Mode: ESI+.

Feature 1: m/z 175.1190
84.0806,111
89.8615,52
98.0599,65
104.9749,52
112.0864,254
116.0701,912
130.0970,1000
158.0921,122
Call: [M+H]+ of C6H14N4O2: Arginine, NC(N)=NCCCC(N)C(=O)O. Likely class: Carboxylic acids and derivatives. Retention 1.6 min.
Peaks:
  84.0806 = C5H10N+ (CH5N3O2 lost)
  98.0599 = C5H8NO+ (CH7N3O lost)
  112.0864 = C5H10N3+ (CH5NO2 lost)
  116.0701 = C5H10NO2+ from *CCCC(N)C(=O)O
  130.0970 = C5H12N3O+ (CH3NO lost)
  158.0921 = C6H12N3O2+ (NH3 lost)
Ranked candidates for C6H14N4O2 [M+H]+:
  Arginine, NC(N)=NCCCC(N)C(=O)O (0.91)
  not listed (0.09)

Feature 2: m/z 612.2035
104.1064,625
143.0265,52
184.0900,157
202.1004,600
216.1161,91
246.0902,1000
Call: No confident match or formula. Retention 1.8 min.

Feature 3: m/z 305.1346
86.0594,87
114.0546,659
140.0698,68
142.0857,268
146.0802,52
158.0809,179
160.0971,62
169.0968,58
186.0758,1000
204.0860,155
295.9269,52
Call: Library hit: Deoxymugineic acid (DMA); C12H20N2O7; [M+H]+; O=C(O)C(O)CCNC(CCN1CCC1C(=O)O)C(=O)O. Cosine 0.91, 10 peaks. Retention 1.8 min.
Peaks:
  86.0594 = C4H8NO+
  114.0546 = C5H8NO2+ from *CN1CCC1C(=O)O
  140.0698 = C7H10NO2+
  142.0857 = C7H12NO2+
  146.0802 = C6H12NO3+
  158.0809 = C7H12NO3+
  160.0971 = C7H14NO3+
  169.0968 = C8H13N2O2+
  186.0758 = C8H12NO4+ from *C(CCN1CCC1C(=O)O)C(=O)O
  204.0860 = C8H14NO5+ from *CCC(NCCC(O)C(=O)O)C(=O)O

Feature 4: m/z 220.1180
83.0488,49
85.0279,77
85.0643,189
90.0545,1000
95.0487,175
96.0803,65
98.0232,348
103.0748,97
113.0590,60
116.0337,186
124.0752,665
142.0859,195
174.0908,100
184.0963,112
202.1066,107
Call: Ion formula C9H18NO5+; adduct and structure open. Retention 1.9 min.
Peaks:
  83.0488 = C5H7O+
  85.0279 = C4H5O2+
  85.0643 = C5H9O+
  90.0545 = C3H8NO2+
  95.0487 = C6H7O+
  96.0803 = C6H10N+
  98.0232 = C4H4NO2+
  103.0748 = C5H11O2+
  113.0590 = C6H9O2+
  116.0337 = C4H6NO3+
  124.0752 = C7H10NO+ (C2H8O4 lost)
  142.0859 = C7H12NO2+ (C2H6O3 lost)
  184.0963 = C9H14NO3+ (2 H2O lost)
  202.1066 = C9H16NO4+ (H2O lost)

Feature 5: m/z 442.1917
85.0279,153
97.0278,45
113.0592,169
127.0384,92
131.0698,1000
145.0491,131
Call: Ion C17H32NO12+, likely [M+NH4]+ of C17H28O12; structure open. Retention 1.9 min.
Peaks:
  85.0279 = C4H5O2+
  97.0278 = C5H5O2+
  113.0592 = C6H9O2+
  127.0384 = C6H7O3+
  131.0698 = C6H11O3+
  145.0491 = C6H9O4+

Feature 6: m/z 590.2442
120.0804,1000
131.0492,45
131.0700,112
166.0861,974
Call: Ion formula C26H40NO14+; adduct and structure open. Likely class: Carboxylic acids and derivatives. Retention 1.9 min.
Peaks:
  120.0804 = C8H10N+
  131.0492 = C9H7O+
  131.0700 = C6H11O3+
  166.0861 = C9H12NO2+

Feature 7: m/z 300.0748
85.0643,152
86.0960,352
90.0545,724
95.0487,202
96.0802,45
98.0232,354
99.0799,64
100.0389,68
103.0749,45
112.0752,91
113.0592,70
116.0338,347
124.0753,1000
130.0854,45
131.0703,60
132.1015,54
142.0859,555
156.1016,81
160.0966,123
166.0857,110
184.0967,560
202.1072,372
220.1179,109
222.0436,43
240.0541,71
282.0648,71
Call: Ion C9H18NO8S+, likely [M+H]+ of C9H17NO8S; structure open. Likely class: Carboxylic acids and derivatives. Retention 1.9 min.
Peaks:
  85.0643 = C5H9O+
  86.0960 = C5H12N+
  90.0545 = C3H8NO2+
  95.0487 = C6H7O+
  96.0802 = C6H10N+
  98.0232 = C4H4NO2+
  99.0799 = C6H11O+
  100.0389 = C4H6NO2+
  103.0749 = C5H11O2+
  112.0752 = C6H10NO+
  113.0592 = C6H9O2+
  116.0338 = C4H6NO3+
  124.0753 = C7H10NO+
  130.0854 = C6H12NO2+
  131.0703 = C6H11O3+
  132.1015 = C6H14NO2+
  142.0859 = C7H12NO2+
  156.1016 = C8H14NO2+
  160.0966 = C7H14NO3+
  202.1072 = C9H16NO4+ (H2O4S lost)
  220.1179 = C9H18NO5+ (SO3 lost)
Ranked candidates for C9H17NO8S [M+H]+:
  CC(C)(COS(=O)(=O)O)C(O)C(=O)NCCC(=O)O (in silico) (0.14)
  CC(C)(CO)C(OS(=O)(=O)O)C(=O)NCCC(=O)O (in silico) (0.04)
  CC(C)(CO)C(O)C(=O)NCCC(=O)OS(=O)(=O)O (0.03)
  not listed (0.79)

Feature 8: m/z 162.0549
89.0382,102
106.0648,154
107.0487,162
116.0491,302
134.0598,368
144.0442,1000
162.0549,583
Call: Ion formula C9H8NO2+; adduct and structure open. Retention 1.9 min.
Peaks:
  89.0382 = C7H5+ (C2H3NO2 lost)
  106.0648 = C7H8N+ (C2O2 lost)
  107.0487 = C7H7O+ (C2HNO lost)
  116.0491 = C8H6N+ (CH2O2 lost)
  134.0598 = C8H8NO+ (CO lost)
  144.0442 = C9H6NO+ (H2O lost)
  162.0549 = precursor

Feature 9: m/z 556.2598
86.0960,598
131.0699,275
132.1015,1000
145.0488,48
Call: Best ion formula, uncertain: C23H42NO14+. Retention 1.9 min.
Peaks:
  86.0960 = C5H12N+
  131.0699 = C6H11O3+
  132.1015 = C6H14NO2+
  145.0488 = C6H9O4+

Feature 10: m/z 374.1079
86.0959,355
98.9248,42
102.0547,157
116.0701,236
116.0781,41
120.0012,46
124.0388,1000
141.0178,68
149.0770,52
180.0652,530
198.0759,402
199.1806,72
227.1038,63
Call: Ion C15H20NO10+, likely [M+H]+ of C15H19NO10; structure open. Likely class: Organooxygen compounds. Retention 2.0 min.
Peaks:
  86.0959 = C5H12N+
  102.0547 = C4H8NO2+
  116.0701 = C5H10NO2+
  124.0388 = C6H6NO2+
  141.0178 = C6H5O4+
  180.0652 = C9H10NO3+
  198.0759 = C9H12NO4+
Ranked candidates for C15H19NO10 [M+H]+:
  O=C(OCC(O)COC1OC(C(=O)O)C(O)C(O)C1O)c1cccnc1 (in silico) (0.07)
  O=C(OCC(CO)OC1OC(C(=O)O)C(O)C(O)C1O)c1cccnc1 (in silico) (0.04)
  not listed (0.89)

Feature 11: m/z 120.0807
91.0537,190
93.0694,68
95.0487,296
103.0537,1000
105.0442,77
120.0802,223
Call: Ion formula C8H10N+; adduct and structure open. Retention 2.0 min.
Peaks:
  91.0537 = C7H7+ (CH3N lost)
  93.0694 = C7H9+ (HCN lost)
  103.0537 = C8H7+ (NH3 lost)
  120.0802 = precursor

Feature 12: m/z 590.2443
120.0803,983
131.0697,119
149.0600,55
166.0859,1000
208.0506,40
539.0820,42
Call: Ion C26H40NO14+, likely [M+H]+ of C26H39NO14; structure open. Likely class: Carboxylic acids and derivatives. Retention 2.0 min.
Peaks:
  120.0803 = C8H10N+
  131.0697 = C6H11O3+
  149.0600 = C9H9O2+
  166.0859 = C9H12NO2+

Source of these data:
Source: Sorghum bicolor
Mass spectrometer: Orbitrap Fusion
Sample metadata: strain: accession PI56; method: HSS T3 reversed-phase LC, positive ESI, Orbitrap Fusion; material: root
Project: Sorghum Root Metabolomics
Tags: Sorghum, root, plant
